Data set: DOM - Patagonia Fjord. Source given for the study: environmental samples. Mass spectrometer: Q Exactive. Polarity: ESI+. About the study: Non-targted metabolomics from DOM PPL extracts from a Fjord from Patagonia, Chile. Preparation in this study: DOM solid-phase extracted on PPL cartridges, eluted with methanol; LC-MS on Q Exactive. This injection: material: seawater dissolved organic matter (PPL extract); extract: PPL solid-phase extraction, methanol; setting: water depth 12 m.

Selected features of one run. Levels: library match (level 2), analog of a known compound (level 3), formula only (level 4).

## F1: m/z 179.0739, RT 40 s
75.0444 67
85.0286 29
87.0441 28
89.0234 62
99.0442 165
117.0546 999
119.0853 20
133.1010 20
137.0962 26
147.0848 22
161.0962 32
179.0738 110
[M]+ of C7H15O3S: (4-carboxy-3-hydroxybutyl)-dimethylsulfanium, C[S+](C)CCC(O)CC(=O)O, or an isomer much like it.
Peak formulas, by exact mass: 75.0444 = C3H7O2+; 89.0234 = C3H5O3+ loss of C4H10S; 99.0442 = C5H7O2+ loss of C2H8OS; 117.0546 = C5H9O3+ loss of C2H6S; 179.0738 = C7H15O3S+ (precursor)

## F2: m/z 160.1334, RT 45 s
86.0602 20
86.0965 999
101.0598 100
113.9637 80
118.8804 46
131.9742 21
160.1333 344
The ion is C8H18NO2+. Class: Carboxylic acids and derivatives.
Peak formulas, by exact mass: 86.0965 = C5H12N+ loss of C3H6O2; 101.0598 = C5H9O2+ loss of C3H9N; 160.1333 = C8H18NO2+ (precursor)

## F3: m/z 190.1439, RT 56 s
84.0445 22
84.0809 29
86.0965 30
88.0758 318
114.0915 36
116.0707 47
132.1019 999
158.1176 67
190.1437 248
The ion is C9H20NO3+.
Peak formulas, by exact mass: 88.0758 = C4H10NO+; 116.0707 = C5H10NO2+ loss of C4H10O; 132.1019 = C6H14NO2+ loss of C3H6O; 158.1176 = C8H16NO2+ loss of CH4O; 190.1437 = C9H20NO3+ (precursor)

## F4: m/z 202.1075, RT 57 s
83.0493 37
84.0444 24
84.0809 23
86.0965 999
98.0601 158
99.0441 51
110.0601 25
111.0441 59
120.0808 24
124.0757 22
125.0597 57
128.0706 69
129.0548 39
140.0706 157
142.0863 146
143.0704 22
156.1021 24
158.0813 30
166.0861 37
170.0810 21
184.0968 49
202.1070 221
The ion is C9H16NO4+. Class: Carboxylic acids and derivatives.
Peak formulas, by exact mass: 86.0965 = C5H12N+; 98.0601 = C5H8NO+; 99.0441 = C5H7O2+; 111.0441 = C6H7O2+ loss of C3H9NO2; 125.0597 = C7H9O2+ loss of C2H7NO2; 128.0706 = C6H10NO2+ loss of C3H6O2; 140.0706 = C7H10NO2+ loss of C2H6O2; 142.0863 = C7H12NO2+ loss of C2H4O2; 184.0968 = C9H14NO3+ loss of H2O; 202.1070 = C9H16NO4+ (precursor)

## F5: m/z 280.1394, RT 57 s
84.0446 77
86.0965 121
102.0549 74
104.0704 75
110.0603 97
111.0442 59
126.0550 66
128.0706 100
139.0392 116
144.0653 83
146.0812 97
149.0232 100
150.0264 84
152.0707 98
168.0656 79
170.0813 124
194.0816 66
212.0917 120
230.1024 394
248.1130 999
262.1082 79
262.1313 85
C11H22NO7+; most likely C11H21NO7 as [M+H]+. No structure assigned.
Peak formulas, by exact mass: 84.0446 = C4H6NO+; 86.0965 = C5H12N+; 102.0549 = C4H8NO2+; 104.0704 = C4H10NO2+; 110.0603 = C6H8NO+; 111.0442 = C6H7O2+; 126.0550 = C6H8NO2+; 128.0706 = C6H10NO2+; 139.0392 = C7H7O3+; 144.0653 = C6H10NO3+; 146.0812 = C6H12NO3+; 149.0232 = C8H5O3+; 152.0707 = C8H10NO2+; 168.0656 = C8H10NO3+; 170.0813 = C8H12NO3+; 194.0816 = C10H12NO3+ loss of CH10O4; 212.0917 = C10H14NO4+ loss of CH8O3; 230.1024 = C10H16NO5+ loss of CH6O2; 248.1130 = C10H18NO6+ loss of CH4O

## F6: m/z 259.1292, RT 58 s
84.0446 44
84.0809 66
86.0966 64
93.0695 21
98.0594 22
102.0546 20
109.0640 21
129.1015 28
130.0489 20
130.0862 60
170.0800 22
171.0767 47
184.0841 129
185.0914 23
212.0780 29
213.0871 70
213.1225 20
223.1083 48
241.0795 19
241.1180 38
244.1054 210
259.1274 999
C11H19N2O5+; most likely C11H18N2O5 as [M+H]+. No structure assigned.
Peak formulas, by exact mass: 84.0446 = C4H6NO+; 84.0809 = C5H10N+; 86.0966 = C5H12N+; 93.0695 = C7H9+; 98.0594 = C5H8NO+; 102.0546 = C4H8NO2+; 109.0640 = C7H9O+; 129.1015 = C6H13N2O+; 130.0489 = C5H8NO3+; 130.0862 = C6H12NO2+; 171.0767 = C7H11N2O3+ loss of C4H8O2; 184.0841 = C8H12N2O3+•; 185.0914 = C8H13N2O3+ loss of C3H6O2; 213.0871 = C9H13N2O4+ loss of C2H6O; 213.1225 = C10H17N2O3+ loss of CH2O2; 223.1083 = C11H15N2O3+ loss of 2 H2O; 241.1180 = C11H17N2O4+ loss of H2O; 244.1054 = C10H16N2O5+•; 259.1274 = C11H19N2O5+ (precursor)

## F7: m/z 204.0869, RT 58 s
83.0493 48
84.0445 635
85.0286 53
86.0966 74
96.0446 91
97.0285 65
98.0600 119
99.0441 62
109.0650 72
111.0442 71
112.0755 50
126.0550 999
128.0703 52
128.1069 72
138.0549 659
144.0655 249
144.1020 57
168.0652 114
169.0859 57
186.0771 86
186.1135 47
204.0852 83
The ion is C8H14NO5+. Class: Organooxygen compounds.
Peak formulas, by exact mass: 83.0493 = C5H7O+; 84.0445 = C4H6NO+; 85.0286 = C4H5O2+; 86.0966 = C5H12N+; 96.0446 = C5H6NO+; 97.0285 = C5H5O2+; 98.0600 = C5H8NO+; 99.0441 = C5H7O2+; 109.0650 = C7H9O+ loss of CH5NO4; 111.0442 = C6H7O2+ loss of C2H7NO3; 112.0755 = C6H10NO+ loss of C2H4O4; 126.0550 = C6H8NO2+ loss of C2H6O3; 128.0703 = C6H10NO2+ loss of C2H4O3; 138.0549 = C7H8NO2+ loss of CH6O3; 144.0655 = C6H10NO3+ loss of C2H4O2; 168.0652 = C8H10NO3+ loss of 2 H2O; 204.0852 = C8H14NO5+ (precursor)

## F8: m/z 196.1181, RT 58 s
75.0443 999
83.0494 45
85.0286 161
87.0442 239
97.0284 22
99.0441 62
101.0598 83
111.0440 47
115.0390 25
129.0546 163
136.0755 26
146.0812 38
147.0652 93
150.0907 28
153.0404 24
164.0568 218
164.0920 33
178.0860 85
C7H18NO5+; most likely C7H14O5 as [M+NH4]+. No structure assigned. Class: Organooxygen compounds.
Peak formulas, by exact mass: 75.0443 = C3H7O2+; 83.0494 = C5H7O+; 85.0286 = C4H5O2+; 87.0442 = C4H7O2+; 99.0441 = C5H7O2+ loss of C2H11NO3; 101.0598 = C5H9O2+ loss of C2H9NO3; 111.0440 = C6H7O2+ loss of CH11NO3; 129.0546 = C6H9O3+ loss of CH9NO2; 147.0652 = C6H11O4+ loss of CH7NO
Structure candidates for C7H14O5 [M+NH4]+, most likely first: 2-(dimethoxymethyl)oxolane-3,4-diol, COC(OC)C1OCC(O)C1O: 0.04; 5-(hydroxymethyl)-2,4-dimethoxyoxolan-3-ol, COC1OC(CO)C(OC)C1O: 0.03; 2-(hydroxymethyl)-4,5-dimethoxyoxolan-3-ol, COC1OC(CO)C(O)C1OC: 0.03; other: 0.90

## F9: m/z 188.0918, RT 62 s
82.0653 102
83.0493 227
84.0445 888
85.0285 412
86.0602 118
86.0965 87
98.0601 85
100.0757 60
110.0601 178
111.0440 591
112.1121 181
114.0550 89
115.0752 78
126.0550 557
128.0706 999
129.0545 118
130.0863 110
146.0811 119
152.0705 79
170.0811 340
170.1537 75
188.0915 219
The ion is C8H14NO4+. Class: Organooxygen compounds.
Peak formulas, by exact mass: 82.0653 = C5H8N+; 83.0493 = C5H7O+; 84.0445 = C4H6NO+; 85.0285 = C4H5O2+; 86.0602 = C4H8NO+; 86.0965 = C5H12N+; 98.0601 = C5H8NO+ loss of C3H6O3; 100.0757 = C5H10NO+ loss of C3H4O3; 110.0601 = C6H8NO+ loss of C2H6O3; 111.0440 = C6H7O2+ loss of C2H7NO2; 114.0550 = C5H8NO2+ loss of C3H6O2; 115.0752 = C6H11O2+ loss of C2H3NO2; 126.0550 = C6H8NO2+ loss of C2H6O2; 128.0706 = C6H10NO2+ loss of C2H4O2; 129.0545 = C6H9O3+ loss of C2H5NO; 130.0863 = C6H12NO2+ loss of C2H2O2; 146.0811 = C6H12NO3+ loss of C2H2O; 152.0705 = C8H10NO2+ loss of 2 H2O; 170.0811 = C8H12NO3+ loss of H2O; 188.0915 = C8H14NO4+ (precursor)

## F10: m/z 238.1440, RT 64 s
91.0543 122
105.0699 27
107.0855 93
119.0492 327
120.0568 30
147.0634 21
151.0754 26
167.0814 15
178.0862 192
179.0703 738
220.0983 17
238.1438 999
The ion is C13H20NO3+.
Peak formulas, by exact mass: 91.0543 = C7H7+; 107.0855 = C8H11+; 119.0492 = C8H7O+; 178.0862 = C10H12NO2+ loss of C3H8O; 179.0703 = C10H11O3+ loss of C3H9N; 238.1438 = C13H20NO3+ (precursor)

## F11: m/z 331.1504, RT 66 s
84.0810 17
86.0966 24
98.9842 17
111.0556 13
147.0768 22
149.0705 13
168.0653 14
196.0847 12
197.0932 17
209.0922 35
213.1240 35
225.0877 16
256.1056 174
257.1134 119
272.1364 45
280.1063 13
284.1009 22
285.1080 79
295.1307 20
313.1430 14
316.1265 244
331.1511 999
C14H23N2O7+; most likely C14H22N2O7 as [M+H]+. No structure assigned. Class: Carboxylic acids and derivatives.
Peak formulas, by exact mass: 84.0810 = C5H10N+; 86.0966 = C5H12N+; 111.0556 = C5H7N2O+; 147.0768 = C5H11N2O3+; 149.0705 = C8H9N2O+; 168.0653 = C8H10NO3+; 209.0922 = C10H13N2O3+; 213.1240 = C10H17N2O3+; 225.0877 = C10H13N2O4+; 256.1056 = C11H16N2O5+•; 257.1134 = C11H17N2O5+ loss of C3H6O2; 272.1364 = C12H20N2O5+•; 285.1080 = C12H17N2O6+ loss of C2H6O; 316.1265 = C13H20N2O7+•; 331.1511 = C14H23N2O7+ (precursor)

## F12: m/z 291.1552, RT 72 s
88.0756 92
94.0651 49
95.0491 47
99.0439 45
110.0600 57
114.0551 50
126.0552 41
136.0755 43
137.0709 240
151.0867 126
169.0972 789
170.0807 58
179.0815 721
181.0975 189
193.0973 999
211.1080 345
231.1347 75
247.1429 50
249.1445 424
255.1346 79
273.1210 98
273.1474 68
C12H23N2O6+; most likely C12H22N2O6 as [M+H]+. No structure assigned.
Peak formulas, by exact mass: 88.0756 = C4H10NO+; 94.0651 = C6H8N+; 95.0491 = C6H7O+; 99.0439 = C5H7O2+; 110.0600 = C6H8NO+; 114.0551 = C5H8NO2+; 126.0552 = C6H8NO2+; 136.0755 = C8H10NO+; 137.0709 = C7H9N2O+; 151.0867 = C8H11N2O+; 169.0972 = C8H13N2O2+; 170.0807 = C8H12NO3+; 179.0815 = C9H11N2O2+; 181.0975 = C9H13N2O2+; 193.0973 = C10H13N2O2+ loss of C2H10O4; 211.1080 = C10H15N2O3+ loss of C2H8O3; 231.1347 = C10H19N2O4+ loss of C2H4O2; 249.1445 = C10H21N2O5+ loss of C2H2O; 255.1346 = C12H19N2O4+ loss of 2 H2O

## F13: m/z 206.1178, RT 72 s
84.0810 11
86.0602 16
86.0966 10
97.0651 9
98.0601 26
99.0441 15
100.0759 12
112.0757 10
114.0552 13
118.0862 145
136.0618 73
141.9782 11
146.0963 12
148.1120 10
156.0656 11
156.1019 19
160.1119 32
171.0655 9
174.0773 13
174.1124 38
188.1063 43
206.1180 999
The ion is C12H16NO2+.
Peak formulas, by exact mass: 84.0810 = C5H10N+; 86.0602 = C4H8NO+; 86.0966 = C5H12N+; 97.0651 = C6H9O+; 98.0601 = C5H8NO+; 99.0441 = C5H7O2+; 100.0759 = C5H10NO+; 112.0757 = C6H10NO+ loss of C6H6O; 114.0552 = C5H8NO2+ loss of C7H8; 118.0862 = C5H12NO2+ loss of C7H4; 146.0963 = C10H12N+ loss of C2H4O2; 148.1120 = C10H14N+ loss of C2H2O2; 156.1019 = C8H14NO2+ loss of C4H2; 160.1119 = C11H14N+ loss of CH2O2; 188.1063 = C12H14NO+ loss of H2O; 206.1180 = C12H16NO2+ (precursor)

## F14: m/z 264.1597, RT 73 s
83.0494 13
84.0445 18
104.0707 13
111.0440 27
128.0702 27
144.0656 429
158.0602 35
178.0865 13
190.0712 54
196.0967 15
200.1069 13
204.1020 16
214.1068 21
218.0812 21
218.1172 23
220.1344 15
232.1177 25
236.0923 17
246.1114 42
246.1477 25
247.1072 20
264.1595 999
The ion is C15H22NO3+.
Peak formulas, by exact mass: 84.0445 = C4H6NO+; 111.0440 = C6H7O2+; 128.0702 = C6H10NO2+; 144.0656 = C6H10NO3+; 218.1172 = C13H16NO2+ loss of C2H6O; 264.1595 = C15H22NO3+ (precursor)

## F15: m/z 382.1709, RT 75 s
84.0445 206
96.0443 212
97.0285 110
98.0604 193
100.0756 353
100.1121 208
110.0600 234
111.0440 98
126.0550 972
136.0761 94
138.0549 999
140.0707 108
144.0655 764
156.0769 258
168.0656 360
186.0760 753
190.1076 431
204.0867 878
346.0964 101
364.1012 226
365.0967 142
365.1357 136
C15H28NO10+; most likely C15H27NO10 as [M+H]+. No structure assigned. Class: Organooxygen compounds.
Peak formulas, by exact mass: 84.0445 = C4H6NO+; 96.0443 = C5H6NO+; 97.0285 = C5H5O2+; 98.0604 = C5H8NO+; 100.0756 = C5H10NO+; 100.1121 = C6H14N+; 110.0600 = C6H8NO+; 111.0440 = C6H7O2+; 126.0550 = C6H8NO2+; 136.0761 = C8H10NO+; 138.0549 = C7H8NO2+; 140.0707 = C7H10NO2+; 144.0655 = C6H10NO3+; 168.0656 = C8H10NO3+; 186.0760 = C8H12NO4+; 190.1076 = C8H16NO4+; 204.0867 = C8H14NO5+

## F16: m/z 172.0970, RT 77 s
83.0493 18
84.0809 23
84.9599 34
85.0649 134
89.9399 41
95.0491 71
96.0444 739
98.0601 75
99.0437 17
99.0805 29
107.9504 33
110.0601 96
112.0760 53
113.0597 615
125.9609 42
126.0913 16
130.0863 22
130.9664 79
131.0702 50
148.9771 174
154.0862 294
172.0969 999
The ion is C8H14NO3+.
Peak formulas, by exact mass: 85.0649 = C5H9O+ loss of C3H5NO2; 95.0491 = C6H7O+ loss of C2H7NO2; 96.0444 = C5H6NO+ loss of C3H8O2; 98.0601 = C5H8NO+ loss of C3H6O2; 110.0601 = C6H8NO+ loss of C2H6O2; 112.0760 = C6H10NO+ loss of C2H4O2; 113.0597 = C6H9O2+ loss of C2H5NO; 131.0702 = C6H11O3+ loss of C2H3N; 154.0862 = C8H12NO2+ loss of H2O; 172.0969 = C8H14NO3+ (precursor)

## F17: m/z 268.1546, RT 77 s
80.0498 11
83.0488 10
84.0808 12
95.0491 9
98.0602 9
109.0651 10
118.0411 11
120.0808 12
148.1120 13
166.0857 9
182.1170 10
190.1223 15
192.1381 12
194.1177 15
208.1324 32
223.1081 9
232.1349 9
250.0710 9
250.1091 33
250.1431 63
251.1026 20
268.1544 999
The ion is C14H22NO4+.
Peak formulas, by exact mass: 80.0498 = C5H6N+; 83.0488 = C5H7O+; 84.0808 = C5H10N+; 95.0491 = C6H7O+; 98.0602 = C5H8NO+; 109.0651 = C7H9O+; 118.0411 = C8H6O+•; 120.0808 = C8H10N+; 148.1120 = C10H14N+; 166.0857 = C9H12NO2+; 182.1170 = C10H16NO2+ loss of C4H6O2; 190.1223 = C12H16NO+ loss of C2H6O3; 192.1381 = C12H18NO+ loss of C2H4O3; 194.1177 = C11H16NO2+ loss of C3H6O2; 208.1324 = C12H18NO2+ loss of C2H4O2; 250.1431 = C14H20NO3+ loss of H2O; 268.1544 = C14H22NO4+ (precursor)

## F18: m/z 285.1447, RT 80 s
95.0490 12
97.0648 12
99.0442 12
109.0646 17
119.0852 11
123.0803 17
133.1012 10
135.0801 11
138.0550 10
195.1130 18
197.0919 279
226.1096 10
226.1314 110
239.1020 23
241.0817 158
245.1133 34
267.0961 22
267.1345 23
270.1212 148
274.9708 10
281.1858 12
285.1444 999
Tentative: Palythene (C13H20N2O5, [M+H]+), CC=CNC1=C(OC)C(=NCC(=O)O)CC(O)(CO)C1, or a close isomer. The spectrum does not separate it from CCC=NC1=C(OC)C(=NCC(=O)O)CC(O)(CO)C1.
Peak formulas, by exact mass: 138.0550 = C7H8NO2+; 195.1130 = C10H15N2O2+ loss of C3H6O3; 197.0919 = C9H13N2O3+ loss of C4H8O2; 226.1314 = C11H18N2O3+•; 239.1020 = C11H15N2O4+ loss of C2H6O; 241.0817 = C10H13N2O5+ loss of C3H8; 267.1345 = C13H19N2O4+ loss of H2O; 270.1212 = C12H18N2O5+•; 285.1444 = C13H21N2O5+ (precursor)

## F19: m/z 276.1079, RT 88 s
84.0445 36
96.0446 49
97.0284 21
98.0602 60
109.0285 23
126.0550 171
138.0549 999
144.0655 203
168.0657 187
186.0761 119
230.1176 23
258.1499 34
The ion is C11H18NO7+. Class: Organooxygen compounds.
Peak formulas, by exact mass: 96.0446 = C5H6NO+; 98.0602 = C5H8NO+; 126.0550 = C6H8NO2+; 138.0549 = C7H8NO2+; 144.0655 = C6H10NO3+; 168.0657 = C8H10NO3+; 186.0761 = C8H12NO4+ loss of C3H6O3

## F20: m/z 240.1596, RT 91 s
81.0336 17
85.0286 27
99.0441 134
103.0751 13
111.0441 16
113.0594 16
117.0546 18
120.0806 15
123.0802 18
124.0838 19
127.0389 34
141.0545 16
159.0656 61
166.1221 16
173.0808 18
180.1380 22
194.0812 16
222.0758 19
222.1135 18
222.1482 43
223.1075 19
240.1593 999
The ion is C13H22NO3+.
Peak formulas, by exact mass: 81.0336 = C5H5O+; 85.0286 = C4H5O2+; 99.0441 = C5H7O2+; 103.0751 = C5H11O2+; 111.0441 = C6H7O2+; 113.0594 = C6H9O2+; 117.0546 = C5H9O3+; 120.0806 = C8H10N+; 127.0389 = C6H7O3+; 141.0545 = C7H9O3+ loss of C6H13N; 166.1221 = C10H16NO+ loss of C3H6O2; 180.1380 = C11H18NO+ loss of C2H4O2; 222.1482 = C13H20NO2+ loss of H2O; 240.1593 = C13H22NO3+ (precursor)

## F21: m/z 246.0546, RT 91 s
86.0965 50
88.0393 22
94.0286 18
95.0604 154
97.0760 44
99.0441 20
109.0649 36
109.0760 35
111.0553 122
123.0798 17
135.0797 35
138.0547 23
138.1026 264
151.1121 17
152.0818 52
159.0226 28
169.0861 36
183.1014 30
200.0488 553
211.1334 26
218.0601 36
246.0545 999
Ion formula probably C8H12N3O4S+.
Peak formulas, by exact mass: 86.0965 = C5H12N+; 95.0604 = C5H7N2+; 97.0760 = C5H9N2+; 109.0649 = C7H9O+; 109.0760 = C6H9N2+; 111.0553 = C5H7N2O+; 138.0547 = C7H8NO2+; 138.1026 = C7H12N3+; 152.0818 = C7H10N3O+ loss of CH2O3S; 159.0226 = C5H7N2O2S+ loss of C3H5NO2; 200.0488 = C7H10N3O2S+ loss of CH2O2; 218.0601 = C7H12N3O3S+ loss of CO; 246.0545 = C8H12N3O4S+ (precursor)

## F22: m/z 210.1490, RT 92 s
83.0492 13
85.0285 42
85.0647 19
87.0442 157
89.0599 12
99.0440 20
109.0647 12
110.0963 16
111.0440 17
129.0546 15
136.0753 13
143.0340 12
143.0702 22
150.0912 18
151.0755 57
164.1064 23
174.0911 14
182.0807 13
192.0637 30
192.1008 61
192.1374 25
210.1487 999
The ion is C12H20NO2+.
Peak formulas, by exact mass: 83.0492 = C5H7O+; 85.0285 = C4H5O2+; 85.0647 = C5H9O+; 87.0442 = C4H7O2+; 99.0440 = C5H7O2+; 109.0647 = C7H9O+; 110.0963 = C7H12N+; 111.0440 = C6H7O2+ loss of C6H13N; 136.0753 = C8H10NO+ loss of C4H10O; 150.0912 = C9H12NO+ loss of C3H8O; 151.0755 = C9H11O2+ loss of C3H9N; 164.1064 = C10H14NO+ loss of C2H6O; 192.1374 = C12H18NO+ loss of H2O; 210.1487 = C12H20NO2+ (precursor)

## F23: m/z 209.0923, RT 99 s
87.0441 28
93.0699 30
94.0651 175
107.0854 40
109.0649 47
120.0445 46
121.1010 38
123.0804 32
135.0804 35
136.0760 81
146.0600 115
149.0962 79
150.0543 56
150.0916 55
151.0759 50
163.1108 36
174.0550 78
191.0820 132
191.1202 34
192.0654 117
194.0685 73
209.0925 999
[M+H]+ of C10H12N2O3: Kynurenine, Nc1ccccc1C(=O)CC(N)C(=O)O.
Peak formulas, by exact mass: 87.0441 = C4H7O2+; 93.0699 = C7H9+; 94.0651 = C6H8N+ from *c1ccccc1N; 107.0854 = C8H11+; 109.0649 = C7H9O+; 120.0445 = C7H6NO+ from *C(=O)c1ccccc1N; 135.0804 = C9H11O+ loss of CH2N2O2; 136.0760 = C8H10NO+ from *CC(=O)c1ccccc1N; 146.0600 = C9H8NO+ loss of CH5NO2; 150.0543 = C8H8NO2+ loss of C2H5NO; 150.0916 = C9H12NO+ loss of CHNO2; 151.0759 = C9H11O2+ loss of CH2N2O; 174.0550 = C10H8NO2+ loss of H2O + NH3; 191.0820 = C10H11N2O2+ loss of H2O; 192.0654 = C10H10NO3+ loss of NH3; 194.0685 = C9H10N2O3+•; 209.0925 = C10H13N2O3+ (precursor)
Structure candidates for C10H12N2O3 [M+H]+, most likely first: Kynurenine, Nc1ccccc1C(=O)CC(N)C(=O)O: 0.95; other: 0.05

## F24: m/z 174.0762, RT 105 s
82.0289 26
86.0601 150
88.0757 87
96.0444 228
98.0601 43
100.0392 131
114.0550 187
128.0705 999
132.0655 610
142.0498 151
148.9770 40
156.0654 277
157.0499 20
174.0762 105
C7H12NO4+; most likely C7H11NO4 as [M+H]+. No structure assigned. Class: Carboxylic acids and derivatives.
Peak formulas, by exact mass: 86.0601 = C4H8NO+ loss of C3H4O3; 88.0757 = C4H10NO+ loss of C3H2O3; 96.0444 = C5H6NO+ loss of C2H6O3; 98.0601 = C5H8NO+ loss of C2H4O3; 100.0392 = C4H6NO2+ loss of C3H6O2; 114.0550 = C5H8NO2+ loss of C2H4O2; 128.0705 = C6H10NO2+ loss of CH2O2; 132.0655 = C5H10NO3+ loss of C2H2O; 142.0498 = C6H8NO3+ loss of CH4O; 156.0654 = C7H10NO3+ loss of H2O; 174.0762 = C7H12NO4+ (precursor)

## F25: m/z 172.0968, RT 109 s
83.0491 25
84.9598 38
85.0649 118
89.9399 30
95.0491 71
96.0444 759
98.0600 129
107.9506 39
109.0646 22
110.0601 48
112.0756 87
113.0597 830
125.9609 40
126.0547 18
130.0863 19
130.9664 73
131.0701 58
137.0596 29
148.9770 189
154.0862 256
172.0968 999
The ion is C8H14NO3+.
Peak formulas, by exact mass: 85.0649 = C5H9O+ loss of C3H5NO2; 95.0491 = C6H7O+ loss of C2H7NO2; 96.0444 = C5H6NO+ loss of C3H8O2; 98.0600 = C5H8NO+ loss of C3H6O2; 110.0601 = C6H8NO+ loss of C2H6O2; 112.0756 = C6H10NO+ loss of C2H4O2; 113.0597 = C6H9O2+ loss of C2H5NO; 131.0701 = C6H11O3+ loss of C2H3N; 154.0862 = C8H12NO2+ loss of H2O; 172.0968 = C8H14NO3+ (precursor)
